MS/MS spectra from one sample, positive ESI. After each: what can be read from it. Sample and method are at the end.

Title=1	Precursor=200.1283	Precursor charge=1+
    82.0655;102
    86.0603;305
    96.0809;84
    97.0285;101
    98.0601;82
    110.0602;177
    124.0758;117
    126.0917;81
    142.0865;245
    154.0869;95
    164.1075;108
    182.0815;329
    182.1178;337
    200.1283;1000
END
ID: Ion formula C10H18NO3+; adduct and structure open. Retention time: 27 s.
Annotated peaks: m/z 82.0655 C5H8N+ | m/z 86.0603 C4H8NO+ | m/z 96.0809 C6H10N+ | m/z 97.0285 C5H5O2+ | m/z 98.0601 C5H8NO+ | m/z 110.0602 C6H8NO+ | m/z 124.0758 C7H10NO+ | m/z 126.0917 C7H12NO+ | m/z 142.0865 C7H12NO2+ | m/z 154.0869 C8H12NO2+ | m/z 164.1075 C10H14NO+ | m/z 182.1178 C10H16NO2+ | m/z 200.1283 precursor

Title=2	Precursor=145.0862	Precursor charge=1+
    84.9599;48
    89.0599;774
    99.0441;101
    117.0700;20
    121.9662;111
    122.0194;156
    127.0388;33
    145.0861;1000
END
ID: Ion formula C7H13O3+; adduct and structure open. Retention time: 73 s.
Annotated peaks: m/z 89.0599 C4H9O2+ | m/z 99.0441 C5H7O2+ | m/z 145.0861 precursor

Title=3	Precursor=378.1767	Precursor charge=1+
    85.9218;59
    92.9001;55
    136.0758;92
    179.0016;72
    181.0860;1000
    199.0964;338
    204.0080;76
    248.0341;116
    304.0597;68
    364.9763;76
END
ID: Ion C16H28NO9+, likely [M+NH4]+ of C16H24O9; structure open. Retention time: 79 s.
Annotated peaks: m/z 181.0860 C10H13O3+ | m/z 199.0964 C10H15O4+

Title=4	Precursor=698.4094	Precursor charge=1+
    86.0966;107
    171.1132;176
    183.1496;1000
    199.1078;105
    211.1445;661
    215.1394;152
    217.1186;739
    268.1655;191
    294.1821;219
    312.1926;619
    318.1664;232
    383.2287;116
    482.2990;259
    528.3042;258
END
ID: Ion C32H56N7O10+, likely [M+H]+ of C32H55N7O10; structure open. Likely class: Polypeptides. Retention time: 150 s.
Annotated peaks: m/z 86.0966 C5H12N+ | m/z 171.1132 C8H15N2O2+ | m/z 183.1496 C10H19N2O+ | m/z 199.1078 C9H15N2O3+ | m/z 211.1445 C11H19N2O2+ | m/z 215.1394 C10H19N2O3+ | m/z 217.1186 C9H17N2O4+ | m/z 268.1655 C13H22N3O3+ | m/z 294.1821 C15H24N3O3+ | m/z 528.3042 C24H42N5O8+

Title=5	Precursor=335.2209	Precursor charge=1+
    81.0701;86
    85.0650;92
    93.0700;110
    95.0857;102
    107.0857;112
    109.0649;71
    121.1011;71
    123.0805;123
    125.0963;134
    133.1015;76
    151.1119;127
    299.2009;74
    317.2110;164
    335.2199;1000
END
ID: No confident match or formula. Retention time: 285 s.

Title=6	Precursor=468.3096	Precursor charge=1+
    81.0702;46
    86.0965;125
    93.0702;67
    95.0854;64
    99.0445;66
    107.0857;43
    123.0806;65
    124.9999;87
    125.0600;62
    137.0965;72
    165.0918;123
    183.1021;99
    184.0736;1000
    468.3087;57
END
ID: Ion formula C22H47NO7P+; adduct and structure open. Retention time: 310 s.
Annotated peaks: m/z 81.0702 C6H9+ | m/z 86.0965 C5H12N+ | m/z 93.0702 C7H9+ | m/z 95.0854 C7H11+ | m/z 99.0445 C5H7O2+ | m/z 107.0857 C8H11+ | m/z 123.0806 C8H11O+ | m/z 124.9999 C2H6O4P+ | m/z 125.0600 C7H9O2+ | m/z 137.0965 C9H13O+ | m/z 165.0918 C10H13O2+ | m/z 183.1021 C10H15O3+ | m/z 184.0736 C5H15NO4P+ | m/z 468.3087 precursor

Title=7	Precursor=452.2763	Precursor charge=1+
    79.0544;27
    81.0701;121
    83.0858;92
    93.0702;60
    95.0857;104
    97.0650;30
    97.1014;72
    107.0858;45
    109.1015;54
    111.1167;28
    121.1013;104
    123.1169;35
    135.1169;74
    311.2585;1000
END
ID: Level 3: LPE 16:1 | C21H42NO7P | [M+H]+. Retention time: 318 s.
Annotated peaks: m/z 81.0701 C6H9+ | m/z 83.0858 C6H11+ | m/z 93.0702 C7H9+ | m/z 95.0857 C7H11+ | m/z 97.1014 C7H13+ | m/z 107.0858 C8H11+ | m/z 109.1015 C8H13+ | m/z 135.1169 C10H15+ | m/z 311.2585 C19H35O3+

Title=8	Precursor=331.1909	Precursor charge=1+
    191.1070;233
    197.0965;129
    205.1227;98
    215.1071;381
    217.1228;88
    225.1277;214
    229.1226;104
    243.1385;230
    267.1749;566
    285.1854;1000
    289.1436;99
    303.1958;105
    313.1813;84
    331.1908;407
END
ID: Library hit: carnosol; C20H26O4; [M+H]+; CC(C)c1cc2c(c(O)c1O)C13CCCC(C)(C)C1CC2OC3=O. Retention time: 331 s.
Annotated peaks: m/z 191.1070 C12H15O2+ | m/z 197.0965 C14H13O+ | m/z 205.1227 C13H17O2+ | m/z 215.1071 C14H15O2+ | m/z 217.1228 C14H17O2+ | m/z 225.1277 C16H17O+ | m/z 229.1226 C15H17O2+ | m/z 243.1385 C16H19O2+ | m/z 267.1749 C19H23O+ | m/z 285.1854 C19H25O2+ | m/z 289.1436 C17H21O4+ | m/z 303.1958 C19H27O3+ | m/z 313.1813 C20H25O3+ | m/z 331.1908 precursor

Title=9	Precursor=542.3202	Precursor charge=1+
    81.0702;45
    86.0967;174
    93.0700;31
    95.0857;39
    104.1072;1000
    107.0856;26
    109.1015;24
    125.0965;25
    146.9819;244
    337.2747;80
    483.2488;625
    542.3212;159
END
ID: Ion C26H50NNaO7P+, likely [M+Na]+ of C26H50NO7P; structure open. Retention time: 336 s.
Annotated peaks: m/z 81.0702 C6H9+ | m/z 86.0967 C5H12N+ | m/z 104.1072 C5H14NO+ | m/z 146.9819 C2H5NaO4P+ | m/z 337.2747 C21H37O3+ | m/z 483.2488 C23H41NaO7P+ | m/z 542.3212 precursor

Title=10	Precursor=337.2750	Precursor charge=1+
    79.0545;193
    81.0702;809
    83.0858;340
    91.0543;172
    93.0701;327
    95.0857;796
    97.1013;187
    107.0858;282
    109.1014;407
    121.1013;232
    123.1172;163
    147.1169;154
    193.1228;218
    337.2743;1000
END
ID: Ion formula C21H37O3+; adduct and structure open. Retention time: 341 s.
Annotated peaks: m/z 79.0545 C6H7+ | m/z 81.0702 C6H9+ | m/z 83.0858 C6H11+ | m/z 91.0543 C7H7+ | m/z 93.0701 C7H9+ | m/z 95.0857 C7H11+ | m/z 97.1013 C7H13+ | m/z 107.0858 C8H11+ | m/z 109.1014 C8H13+ | m/z 123.1172 C9H15+ | m/z 147.1169 C11H15+ | m/z 193.1228 C12H17O2+ | m/z 337.2743 precursor

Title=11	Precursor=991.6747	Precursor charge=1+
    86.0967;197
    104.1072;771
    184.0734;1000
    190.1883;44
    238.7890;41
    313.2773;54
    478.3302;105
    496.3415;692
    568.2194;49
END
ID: Ion formula C48H101N2O14P2+; adduct and structure open. Retention time: 348 s.
Annotated peaks: m/z 86.0967 C5H12N+ | m/z 104.1072 C5H14NO+ | m/z 184.0734 C5H15NO4P+

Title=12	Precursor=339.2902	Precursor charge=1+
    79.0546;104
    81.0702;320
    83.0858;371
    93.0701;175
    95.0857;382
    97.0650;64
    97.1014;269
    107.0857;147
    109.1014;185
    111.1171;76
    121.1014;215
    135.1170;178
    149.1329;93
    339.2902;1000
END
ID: Ion formula C21H39O3+; adduct and structure open. Retention time: 354 s.
Annotated peaks: m/z 79.0546 C6H7+ | m/z 81.0702 C6H9+ | m/z 83.0858 C6H11+ | m/z 93.0701 C7H9+ | m/z 95.0857 C7H11+ | m/z 97.0650 C6H9O+ | m/z 97.1014 C7H13+ | m/z 107.0857 C8H11+ | m/z 109.1014 C8H13+ | m/z 111.1171 C8H15+ | m/z 135.1170 C10H15+ | m/z 149.1329 C11H17+ | m/z 339.2902 precursor

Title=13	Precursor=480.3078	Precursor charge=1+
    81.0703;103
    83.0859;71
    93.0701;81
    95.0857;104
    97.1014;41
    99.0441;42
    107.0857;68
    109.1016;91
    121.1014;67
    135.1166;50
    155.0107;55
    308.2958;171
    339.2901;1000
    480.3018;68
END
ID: LPE 18:1, C23H46NO7P, [M+H]+; lysophosphatidylethanolamine by its class-specific fragments. Retention time: 355 s.
Annotated peaks: m/z 81.0703 C6H9+ | m/z 83.0859 C6H11+ | m/z 93.0701 C7H9+ | m/z 95.0857 C7H11+ | m/z 97.1014 C7H13+ | m/z 99.0441 C5H7O2+ | m/z 107.0857 C8H11+ | m/z 109.1016 C8H13+ | m/z 135.1166 C10H15+ | m/z 155.0107 C3H8O5P+ | m/z 308.2958 C20H38NO+ | m/z 339.2901 C21H39O3+

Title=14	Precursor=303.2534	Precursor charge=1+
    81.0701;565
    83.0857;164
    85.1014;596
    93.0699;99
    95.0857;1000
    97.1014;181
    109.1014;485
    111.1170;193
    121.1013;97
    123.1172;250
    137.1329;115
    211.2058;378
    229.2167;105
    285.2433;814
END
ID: Level 3: C17H34O4 | [M+H]+ | MG 14:0 or isomer. The spectrum gives chain length, not branching or attachment site. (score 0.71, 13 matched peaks). Retention time: 384 s.
Annotated peaks: m/z 81.0701 C6H9+ | m/z 83.0857 C6H11+ | m/z 85.1014 C6H13+ | m/z 95.0857 C7H11+ | m/z 97.1014 C7H13+ | m/z 109.1014 C8H13+ | m/z 111.1170 C8H15+ | m/z 123.1172 C9H15+ | m/z 137.1329 C10H17+ | m/z 211.2058 C14H27O+ | m/z 229.2167 C14H29O2+ | m/z 285.2433 C17H33O3+

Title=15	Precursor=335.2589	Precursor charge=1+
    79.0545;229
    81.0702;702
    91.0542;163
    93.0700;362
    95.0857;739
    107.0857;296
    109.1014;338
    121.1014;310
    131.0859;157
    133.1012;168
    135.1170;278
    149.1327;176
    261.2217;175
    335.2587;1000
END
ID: Ion formula C21H35O3+; adduct and structure open. Retention time: 386 s.
Annotated peaks: m/z 79.0545 C6H7+ | m/z 81.0702 C6H9+ | m/z 91.0542 C7H7+ | m/z 93.0700 C7H9+ | m/z 95.0857 C7H11+ | m/z 107.0857 C8H11+ | m/z 109.1014 C8H13+ | m/z 131.0859 C10H11+ | m/z 133.1012 C10H13+ | m/z 135.1170 C10H15+ | m/z 149.1327 C11H17+ | m/z 261.2217 C18H29O+ | m/z 335.2587 precursor

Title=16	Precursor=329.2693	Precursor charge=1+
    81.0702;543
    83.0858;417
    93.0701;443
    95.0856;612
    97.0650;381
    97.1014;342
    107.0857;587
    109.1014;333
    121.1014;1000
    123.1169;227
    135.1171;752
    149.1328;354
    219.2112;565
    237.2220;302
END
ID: Ion C19H37O4+, likely [M+H]+ of C19H36O4; structure open. Retention time: 401 s.
Annotated peaks: m/z 81.0702 C6H9+ | m/z 83.0858 C6H11+ | m/z 93.0701 C7H9+ | m/z 95.0856 C7H11+ | m/z 97.0650 C6H9O+ | m/z 97.1014 C7H13+ | m/z 107.0857 C8H11+ | m/z 109.1014 C8H13+ | m/z 123.1169 C9H15+ | m/z 135.1171 C10H15+ | m/z 149.1328 C11H17+ | m/z 219.2112 C16H27+ | m/z 237.2220 C16H29O+

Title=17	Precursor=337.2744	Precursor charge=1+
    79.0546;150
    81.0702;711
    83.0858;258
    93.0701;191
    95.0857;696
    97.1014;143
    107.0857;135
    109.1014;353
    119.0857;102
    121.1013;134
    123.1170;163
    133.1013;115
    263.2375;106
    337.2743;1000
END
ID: Ion formula C21H37O3+; adduct and structure open. Retention time: 408 s.
Annotated peaks: m/z 79.0546 C6H7+ | m/z 81.0702 C6H9+ | m/z 83.0858 C6H11+ | m/z 93.0701 C7H9+ | m/z 95.0857 C7H11+ | m/z 97.1014 C7H13+ | m/z 107.0857 C8H11+ | m/z 109.1014 C8H13+ | m/z 119.0857 C9H11+ | m/z 123.1170 C9H15+ | m/z 133.1013 C10H13+ | m/z 263.2375 C18H31O+ | m/z 337.2743 precursor

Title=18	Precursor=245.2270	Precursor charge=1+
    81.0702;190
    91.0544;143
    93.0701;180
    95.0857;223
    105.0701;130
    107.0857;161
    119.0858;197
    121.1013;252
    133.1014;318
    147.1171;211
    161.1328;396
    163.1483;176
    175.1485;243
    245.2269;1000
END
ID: Ion formula C18H29+; adduct and structure open. Retention time: 413 s.
Annotated peaks: m/z 81.0702 C6H9+ | m/z 91.0544 C7H7+ | m/z 93.0701 C7H9+ | m/z 95.0857 C7H11+ | m/z 105.0701 C8H9+ | m/z 107.0857 C8H11+ | m/z 119.0858 C9H11+ | m/z 133.1014 C10H13+ | m/z 147.1171 C11H15+ | m/z 161.1328 C12H17+ | m/z 163.1483 C12H19+ | m/z 175.1485 C13H19+ | m/z 245.2269 precursor

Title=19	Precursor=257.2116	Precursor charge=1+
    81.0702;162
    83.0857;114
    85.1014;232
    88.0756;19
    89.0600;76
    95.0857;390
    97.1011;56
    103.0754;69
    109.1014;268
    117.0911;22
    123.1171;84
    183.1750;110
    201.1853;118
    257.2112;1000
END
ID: Ion formula C15H29O3+; adduct and structure open. Retention time: 424 s.
Annotated peaks: m/z 81.0702 C6H9+ | m/z 83.0857 C6H11+ | m/z 85.1014 C6H13+ | m/z 95.0857 C7H11+ | m/z 97.1011 C7H13+ | m/z 103.0754 C5H11O2+ | m/z 109.1014 C8H13+ | m/z 117.0911 C6H13O2+ | m/z 123.1171 C9H15+ | m/z 183.1750 C12H23O+ | m/z 201.1853 C12H25O2+ | m/z 257.2112 precursor

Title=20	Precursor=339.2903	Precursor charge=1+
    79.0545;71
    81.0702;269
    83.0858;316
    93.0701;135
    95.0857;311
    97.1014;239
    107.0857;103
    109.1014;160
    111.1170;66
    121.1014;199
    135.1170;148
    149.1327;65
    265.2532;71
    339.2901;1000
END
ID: Ion formula C21H39O3+; adduct and structure open. Retention time: 434 s.
Annotated peaks: m/z 79.0545 C6H7+ | m/z 81.0702 C6H9+ | m/z 83.0858 C6H11+ | m/z 93.0701 C7H9+ | m/z 95.0857 C7H11+ | m/z 97.1014 C7H13+ | m/z 107.0857 C8H11+ | m/z 109.1014 C8H13+ | m/z 111.1170 C8H15+ | m/z 135.1170 C10H15+ | m/z 149.1327 C11H17+ | m/z 265.2532 C18H33O+ | m/z 339.2901 precursor

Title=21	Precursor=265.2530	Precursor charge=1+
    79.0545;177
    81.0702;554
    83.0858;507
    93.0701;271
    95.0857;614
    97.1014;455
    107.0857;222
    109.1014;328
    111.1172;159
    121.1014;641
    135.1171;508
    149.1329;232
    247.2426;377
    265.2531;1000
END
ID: Ion formula C18H33O+; adduct and structure open. Retention time: 434 s.
Annotated peaks: m/z 79.0545 C6H7+ | m/z 81.0702 C6H9+ | m/z 83.0858 C6H11+ | m/z 93.0701 C7H9+ | m/z 95.0857 C7H11+ | m/z 97.1014 C7H13+ | m/z 107.0857 C8H11+ | m/z 109.1014 C8H13+ | m/z 111.1172 C8H15+ | m/z 135.1171 C10H15+ | m/z 149.1329 C11H17+ | m/z 247.2426 C18H31+ | m/z 265.2531 precursor

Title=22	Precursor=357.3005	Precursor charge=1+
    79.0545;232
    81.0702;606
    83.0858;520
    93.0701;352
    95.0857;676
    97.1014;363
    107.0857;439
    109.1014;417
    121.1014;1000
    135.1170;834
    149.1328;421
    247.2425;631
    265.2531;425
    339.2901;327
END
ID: Lipid MG 18:1 (C21H40O4, [M+H]+), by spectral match. Retention time: 439 s.
Annotated peaks: m/z 79.0545 C6H7+ | m/z 81.0702 C6H9+ | m/z 83.0858 C6H11+ | m/z 93.0701 C7H9+ | m/z 95.0857 C7H11+ | m/z 97.1014 C7H13+ | m/z 107.0857 C8H11+ | m/z 109.1014 C8H13+ | m/z 135.1170 C10H15+ | m/z 149.1328 C11H17+ | m/z 247.2425 C18H31+ | m/z 265.2531 C18H33O+ | m/z 339.2901 C21H39O3+

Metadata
Source given for the study: Homo sapiens
MS platform: Q Exactive
Extract: ethanol
Material: surface swab
Setting: house
Study: Homechem LCMS data
